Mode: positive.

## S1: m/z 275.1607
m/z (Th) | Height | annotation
275.160 | 100 | C12H23N2O5+ precursor
239.140 | 5 | C12H19N2O3+ loss of 2 H2O
214.144 | 7 | C11H20NO3+ loss of CH3NO2
210.951 | 4 | 
200.128 | 5 | C10H18NO3+ loss of C2H5NO2
196.134 | 20 | C11H18NO2+ loss of CH5NO3
189.112 | 3 | C9H17O4+ loss of C3H6N2O
182.118 | 13 | C10H16NO2+ loss of C2H7NO3
175.097 | 6 | C8H15O4+ loss of C4H8N2O
168.139 | 5 | C10H18NO+ loss of C2H5NO4
165.091 | 4 | C10H13O2+ loss of C2H10N2O3
164.107 | 5 | C10H14NO+ loss of C2H9NO4
154.123 | 5 | C9H16NO+ loss of C3H7NO4
137.096 | 6 | C9H13O+ loss of C3H10N2O4
133.101 | 5 | C10H13+ loss of C2H10N2O5
125.097 | 8 | C8H13O+ loss of C4H10N2O4
119.086 | 6 | C9H11+ loss of C3H12N2O5
111.081 | 4 | C7H11O+ loss of C5H12N2O4
109.102 | 4 | C8H13+ loss of C4H10N2O5
107.086 | 4 | C8H11+ loss of C4H12N2O5
97.102 | 9 | C7H13+ loss of C5H10N2O5
95.086 | 4 | C7H11+ loss of C5H12N2O5
93.070 | 4 | C7H9+ loss of C5H14N2O5
89.035 | 12 | C2H5N2O2+ loss of C10H18O3
87.056 | 15 | C3H7N2O+ loss of C9H16O4
85.040 | 31 | C3H5N2O+ loss of C9H18O4
84.045 | 3 | C4H6NO+ loss of C8H17NO4
83.086 | 13 | C6H11+ loss of C6H12N2O5
Result: Tentative composition C12H23N2O5+. Observed at 3.7 min.

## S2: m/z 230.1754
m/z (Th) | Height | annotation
230.175 | 80 | C12H24NO3+ precursor
212.165 | 100 | C12H22NO2+ loss of H2O
194.154 | 4 | 
168.138 | 2 | 
130.123 | 30 | C7H16NO+ loss of C5H8O2
112.076 | 3 | 
101.060 | 24 | C5H9O2+ loss of C7H15NO
100.076 | 42 | C5H10NO+ loss of C7H14O2
95.086 | 8 | C7H11+ loss of C5H13NO3
83.050 | 6 | C5H7O+ loss of C7H17NO2
Result: The ion is C12H24NO3+. Observed at 3.8 min.

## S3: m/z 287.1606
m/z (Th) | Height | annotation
287.160 | 85 | C13H23N2O5+ precursor
269.150 | 19 | C13H21N2O4+ loss of H2O
251.139 | 22 | C13H19N2O3+ loss of 2 H2O
209.131 | 2 | 
209.118 | 7 | C12H17O3+ loss of CH6N2O2
208.133 | 6 | C12H18NO2+ loss of CH5NO3
185.117 | 7 | C10H17O3+ loss of C3H6N2O2
163.112 | 6 | C11H15O+ loss of C2H8N2O4
149.096 | 2 | 
145.101 | 2 | 
139.112 | 7 | C9H15O+ loss of C4H8N2O4
125.096 | 2 | 
121.102 | 3 | 
99.056 | 7 | C4H7N2O+ loss of C9H16O4
97.029 | 2 | 
85.040 | 100 | C3H5N2O+
81.034 | 2 | 
Result: Tentative composition C13H23N2O5+. Observed at 3.8 min.

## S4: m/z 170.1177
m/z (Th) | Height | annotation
170.118 | 70 | C9H16NO2+ precursor
153.091 | 18 | C9H13O2+ loss of NH3
152.107 | 10 | C9H14NO+ loss of H2O
142.123 | 30 | C8H16NO+ loss of CO
135.081 | 41 | C9H11O+ loss of H2O + NH3
125.096 | 90 | C8H13O+ loss of CH3NO
124.112 | 53 | C8H14N+ loss of CH2O2
117.070 | 4 | 
111.081 | 4 | C7H11O+ loss of C2H5NO
109.102 | 9 | C8H13+ loss of CH3NO2
107.086 | 90 | C8H11+ loss of CH5NO2
100.113 | 12 | C6H14N+ loss of C3H2O2
100.076 | 6 | C5H10NO+ loss of C4H6O
97.102 | 100 | C7H13+ loss of C2H3NO2
93.070 | 18 | C7H9+ loss of C2H7NO2
91.055 | 3 | 
86.061 | 12 | C4H8NO+ loss of C5H8O
83.086 | 59 | C6H11+ loss of C3H5NO2
83.050 | 3 | 
82.066 | 3 | 
81.071 | 13 | C6H9+ loss of C3H7NO2
79.055 | 40 | C6H7+ loss of C3H9NO2
Result: The ion is C9H16NO2+. Observed at 3.8 min.

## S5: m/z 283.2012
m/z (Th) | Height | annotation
283.202 | 100 | C15H27N2O3+ precursor
265.191 | 16 | C15H25N2O2+ loss of H2O
265.155 | 3 | 
265.104 | 3 | 
260.057 | 9 | 
247.181 | 7 | C15H23N2O+ loss of 2 H2O
238.181 | 2 | 
237.196 | 56 | C14H25N2O+ loss of CH2O2
237.159 | 5 | 
220.170 | 2 | 
219.186 | 34 | C14H23N2+ loss of CH2O2 + H2O
202.159 | 8 | C14H20N+ loss of CH7NO3
192.175 | 4 | C13H22N+ loss of C2H5NO3
168.138 | 5 | 
156.138 | 7 | C9H18NO+ loss of C6H9NO2
154.123 | 11 | C9H16NO+ loss of C6H11NO2
130.087 | 19 | C6H12NO2+ loss of C9H15NO
110.008 | 2 | 
109.077 | 3 | 
98.061 | 8 | C5H8NO+ loss of C10H19NO2
84.081 | 86 | C5H10N+ loss of C10H17NO3
82.066 | 68 | C5H8N+
Result: The ion is C15H27N2O3+. Observed at 3.9 min.

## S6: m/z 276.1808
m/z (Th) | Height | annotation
276.181 | 100 | C13H26NO5+ precursor
258.207 | 6 | 
258.171 | 16 | C13H24NO4+ loss of H2O
240.160 | 7 | C13H22NO3+ loss of 2 H2O
226.144 | 95 | C12H20NO3+ loss of CH6O2
223.133 | 13 | C13H19O3+ loss of 2 H2O + NH3
209.118 | 9 | C12H17O3+ loss of CH9NO2
208.134 | 24 | C12H18NO2+ loss of CH8O3
202.145 | 13 | C10H20NO3+ loss of C3H6O2
198.149 | 4 | C11H20NO2+ loss of C2H6O3
191.107 | 30 | C12H15O2+ loss of CH11NO3
184.134 | 70 | C10H18NO2+ loss of C3H8O3
182.154 | 25 | C11H20NO+ loss of C2H6O4
180.139 | 5 | C11H18NO+ loss of C2H8O4
173.097 | 8 | C12H13O+ loss of CH13NO4
166.123 | 11 | C10H16NO+ loss of C3H10O4
163.112 | 9 | C11H15O+ loss of C2H11NO4
149.096 | 20 | C10H13O+ loss of C3H13NO4
145.101 | 8 | C11H13+ loss of C2H13NO5
138.128 | 8 | C9H16N+ loss of C4H10O5
131.086 | 5 | C10H11+ loss of C3H15NO5
121.102 | 6 | C9H13+ loss of C4H13NO5
116.071 | 3 | 
107.050 | 6 | C7H7O+ loss of C6H19NO4
102.055 | 30 | C4H8NO2+ loss of C9H18O3
97.065 | 5 | C6H9O+ loss of C7H17NO4
84.045 | 7 | C4H6NO+ loss of C9H20O4
81.070 | 5 | C6H9+ loss of C7H17NO5
Result: Ion C13H26NO5+, likely [M+H]+ of C13H25NO5; structure open. Observed at 3.9 min.

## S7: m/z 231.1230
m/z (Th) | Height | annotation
213.112 | 9 | C11H17O4+ loss of H2O
203.128 | 8 | C10H19O4+ loss of CO
195.102 | 17 | C11H15O3+ loss of 2 H2O
185.118 | 27 | C10H17O3+ loss of CH2O2
177.092 | 14 | C11H13O2+ loss of 3 H2O
167.107 | 73 | C10H15O2+ loss of CH2O2 + H2O
159.081 | 12 | C11H11O+ loss of H8O4
149.096 | 54 | C10H13O+ loss of CH6O4
139.112 | 21 | C9H15O+ loss of C2H4O4
133.065 | 5 | C9H9O+ loss of C2H10O4
131.086 | 32 | C10H11+ loss of CH8O5
125.097 | 4 | 
123.081 | 5 | C8H11O+ loss of C3H8O4
121.102 | 100 | C9H13+ loss of C2H6O5
119.086 | 5 | C9H11+ loss of C2H8O5
117.070 | 4 | C9H9+ loss of C2H10O5
107.086 | 24 | C8H11+ loss of C3H8O5
105.070 | 5 | C8H9+ loss of C3H10O5
97.102 | 4 | 
95.086 | 5 | C7H11+ loss of C4H8O5
93.071 | 22 | C7H9+ loss of C4H10O5
91.055 | 5 | C7H7+ loss of C4H12O5
87.045 | 6 | C4H7O2+ loss of C7H12O3
85.029 | 3 | 
83.086 | 4 | 
83.050 | 7 | C5H7O+ loss of C6H12O4
81.071 | 8 | C6H9+ loss of C5H10O5
79.055 | 14 | C6H7+ loss of C5H12O5
Result: The ion is C11H19O5+. Observed at 4.0 min.

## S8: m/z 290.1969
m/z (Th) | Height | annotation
290.196 | 100 | C14H28NO5+ precursor
277.202 | 7 | 
272.186 | 35 | C14H26NO4+ loss of H2O
254.177 | 8 | C14H24NO3+ loss of 2 H2O
237.149 | 13 | C14H21O3+ loss of 2 H2O + NH3
230.175 | 6 | C12H24NO3+ loss of C2H4O2
222.080 | 23 | 
221.939 | 7 | 
192.912 | 6 | 
191.109 | 9 | 
176.092 | 17 | C7H14NO4+ loss of C7H14O
172.096 | 8 | 
160.133 | 59 | C8H18NO2+ loss of C6H10O3
158.082 | 15 | C7H12NO3+ loss of C7H16O2
155.071 | 33 | C8H11O3+ loss of C6H17NO2
154.124 | 6 | 
142.123 | 27 | C8H16NO+ loss of C6H12O4
140.071 | 31 | C7H10NO2+ loss of C7H18O3
137.060 | 14 | C8H9O2+ loss of C6H19NO3
132.879 | 6 | 
121.102 | 6 | C9H13+ loss of C5H15NO5
99.081 | 7 | C6H11O+ loss of C8H17NO4
99.045 | 21 | C5H7O2+ loss of C9H21NO3
95.049 | 10 | C6H7O+ loss of C8H21NO4
90.977 | 11 | 
85.040 | 10 | 
81.070 | 6 | C6H9+
80.868 | 6 | 
Result: Ion C14H28NO5+, likely [M+H]+ of C14H27NO5; structure open. Observed at 4.0 min.

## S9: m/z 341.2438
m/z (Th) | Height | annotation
341.244 | 100 | C18H33N2O4+ precursor
324.217 | 1 | 
323.233 | 62 | C18H31N2O3+ loss of H2O
323.200 | 3 | 
305.222 | 29 | C18H29N2O2+ loss of 2 H2O
287.212 | 9 | C18H27N2O+ loss of 3 H2O
249.159 | 2 | 
223.144 | 4 | C12H19N2O2+ loss of C6H14O2
177.139 | 6 | C11H17N2+ loss of C7H16O4
81.071 | 1 | 
Result: The ion is C18H33N2O4+. Observed at 4.1 min.

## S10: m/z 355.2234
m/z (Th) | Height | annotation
355.223 | 100 | C18H31N2O5+ precursor
337.244 | 2 | 
337.213 | 49 | C18H29N2O4+ loss of H2O
337.172 | 2 | 
319.236 | 1 | 
319.202 | 25 | C18H27N2O3+ loss of 2 H2O
319.165 | 2 | 
309.098 | 2 | 
301.192 | 13 | C18H25N2O2+ loss of 3 H2O
295.203 | 2 | 
273.198 | 3 | C17H25N2O+ loss of CH6O4
223.145 | 2 | C12H19N2O2+ loss of C6H12O3
213.125 | 2 | C10H17N2O3+ loss of C8H14O2
193.134 | 1 | 
179.922 | 1 | 
177.139 | 3 | C11H17N2+ loss of C7H14O5
131.104 | 1 | 
116.071 | 3 | C5H10NO2+
89.043 | 1 | 
86.097 | 1 | 
Result: Tentative composition C18H31N2O5+. Observed at 4.1 min.
Ranked candidates for C18H30N2O5 [M+H]+: O=C(O)CCCCCCC1C(=O)NC(=O)N1CCC(O)C1CCCC1 (0.14) | CCCC(O)c1c(C=CC(O)C(O)CCCC(=O)OC)nc(C)n1C (0.04) | none of these (0.82)

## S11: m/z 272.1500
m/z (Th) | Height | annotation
272.152 | 58 | C13H22NO5+ precursor
254.139 | 100 | C13H20NO4+ loss of H2O
249.065 | 9 | 
231.054 | 32 | 
227.128 | 15 | C12H19O4+ loss of CH3NO
226.144 | 65 | C12H20NO3+ loss of CH2O2
213.044 | 10 | 
212.129 | 9 | C11H18NO3+ loss of C2H4O2
209.118 | 10 | C12H17O3+ loss of CH5NO2
208.133 | 20 | C12H18NO2+ loss of CH2O2 + H2O
194.118 | 26 | C11H16NO2+ loss of C2H6O3
191.107 | 30 | C12H15O2+ loss of CH7NO3
182.154 | 9 | C11H20NO+ loss of C2H2O4
181.123 | 10 | C11H17O2+ loss of C2H5NO3
173.097 | 27 | C12H13O+ loss of CH9NO4
166.123 | 17 | C10H16NO+ loss of C3H6O4
163.112 | 37 | C11H15O+ loss of C2H7NO4
149.096 | 38 | C10H13O+ loss of C3H9NO4
145.101 | 22 | C11H13+ loss of C2H9NO5
135.117 | 13 | C10H15+ loss of C3H7NO5
121.101 | 23 | C9H13+ loss of C4H9NO5
119.086 | 8 | C9H11+ loss of C4H11NO5
107.086 | 7 | C8H11+ loss of C5H11NO5
107.050 | 12 | C7H7O+ loss of C6H15NO4
97.066 | 6 | C6H9O+ loss of C7H13NO4
93.070 | 7 | C7H9+ loss of C6H13NO5
81.071 | 10 | C6H9+ loss of C7H13NO5
79.055 | 9 | C6H7+ loss of C7H15NO5
Result: The ion is C13H22NO5+. Observed at 4.1 min.

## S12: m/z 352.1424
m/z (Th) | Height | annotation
334.202 | 5 | 
334.164 | 3 | 
334.132 | 40 | C14H24NO6S+ loss of H2O
316.194 | 3 | 
316.122 | 16 | C14H22NO5S+ loss of 2 H2O
306.138 | 12 | C13H24NO5S+ loss of CH2O2
288.127 | 46 | C13H22NO4S+ loss of CH2O2 + H2O
251.096 | 4 | C10H19O5S+ loss of C4H7NO2
226.144 | 66 | C12H20NO3+ loss of C2H6O4S
208.134 | 5 | C12H18NO2+ loss of C2H8O5S
193.902 | 3 | 
189.113 | 20 | C9H17O4+ loss of C5H9NO3S
182.049 | 90 | C5H12NO4S+ loss of C9H14O3
178.195 | 2 | 
171.102 | 8 | C9H15O3+ loss of C5H11NO4S
170.118 | 22 | C9H16NO2+ loss of C5H10O5S
153.092 | 5 | C9H13O2+ loss of C5H13NO5S
152.108 | 7 | C9H14NO+
136.043 | 100 | C4H10NO2S+
125.097 | 31 | C8H13O+
107.087 | 7 | C8H11+
105.071 | 3 | 
97.102 | 27 | C7H13+
86.097 | 4 | 
84.045 | 3 | 
83.087 | 9 | C6H11+
79.055 | 3 | 
Result: Ion C14H26NO7S+, likely [M+H]+ of C14H25NO7S; structure open. Class: Carboxylic acids and derivatives. Observed at 4.2 min.
Ranked candidates for C14H25NO7S [M+H]+: CS(=O)(=O)CCC(NC(=O)CCCCCCCC(=O)O)C(=O)O (in silico) (0.22) | none of these (0.78)

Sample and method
Source: Mus musculus
MS platform: Q Exactive
Material: feces
Treatment: iron-enriched diet (0.6% Fe)
Health: healthy
Method: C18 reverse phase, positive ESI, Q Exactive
Time: day 75
Extract: methanol-water (4:1)
Data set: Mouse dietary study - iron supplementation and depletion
Tags: Dietary study, iron, metals
